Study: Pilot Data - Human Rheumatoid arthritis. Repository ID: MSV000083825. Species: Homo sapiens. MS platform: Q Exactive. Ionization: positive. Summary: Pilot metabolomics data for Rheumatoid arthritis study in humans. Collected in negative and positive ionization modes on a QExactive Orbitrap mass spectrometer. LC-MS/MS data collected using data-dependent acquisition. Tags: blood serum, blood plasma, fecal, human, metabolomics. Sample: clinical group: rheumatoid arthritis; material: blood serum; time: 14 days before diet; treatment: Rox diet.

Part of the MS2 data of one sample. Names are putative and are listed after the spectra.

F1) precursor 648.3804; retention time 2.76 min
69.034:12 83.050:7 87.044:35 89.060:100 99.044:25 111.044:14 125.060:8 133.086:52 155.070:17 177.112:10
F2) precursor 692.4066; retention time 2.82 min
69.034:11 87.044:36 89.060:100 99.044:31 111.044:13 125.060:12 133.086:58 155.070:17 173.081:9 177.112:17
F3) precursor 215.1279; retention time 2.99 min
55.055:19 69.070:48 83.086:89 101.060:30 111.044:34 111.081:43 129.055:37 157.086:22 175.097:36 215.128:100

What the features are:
F1 (648.3804): C28H58NO15+; most likely C28H54O15 as [M+NH4]+. No structure assigned.
Peak formulas, by exact mass: m/z 177.112 C8H17O4+; m/z 155.070 C8H11O3+; m/z 133.086 C6H13O3+; m/z 125.060 C7H9O2+; m/z 111.044 C6H7O2+; m/z 99.044 C5H7O2+; m/z 89.060 C4H9O2+; m/z 87.044 C4H7O2+; m/z 83.050 C5H7O+; m/z 69.034 C4H5O+
Candidates for C28H54O15 [M+NH4]+, with the chance of each: OCCOCCOCCOCCOCCOCCOC1COC2C(OCCOCCOCCOCCOCCO)COC12 (in silico): 0.14; other: 0.86
F2 (692.4066): C30H62NO16+; most likely C30H58O16 as [M+NH4]+. No structure assigned.
Peak formulas, by exact mass: m/z 177.112 C8H17O4+; m/z 173.081 C8H13O4+; m/z 155.070 C8H11O3+; m/z 133.086 C6H13O3+; m/z 125.060 C7H9O2+; m/z 111.044 C6H7O2+; m/z 99.044 C5H7O2+; m/z 89.060 C4H9O2+; m/z 87.044 C4H7O2+; m/z 69.034 C4H5O+
F3 (215.1279): C11H19O4+; most likely C11H18O4 as [M+H]+. No structure assigned. Confidence 0.82.
Peak formulas, by exact mass: m/z 215.128 C11H19O4+ (precursor); m/z 175.097 C8H15O4+; m/z 157.086 C8H13O3+; m/z 129.055 C6H9O3+; m/z 111.081 C7H11O+; m/z 111.044 C6H7O2+; m/z 101.060 C5H9O2+; m/z 83.086 C6H11+; m/z 69.070 C5H9+; m/z 55.055 C4H7+
Candidates for C11H18O4 [M+H]+, with the chance of each: 1,5-dioxacyclotridecane-6,13-dione, O=C1CCCCCCC(=O)OCCCO1: 0.30; 2-methyl-1,4-dioxacyclododecane-5,12-dione, CC1COC(=O)CCCCCCC(=O)O1: 0.22; other: 0.48
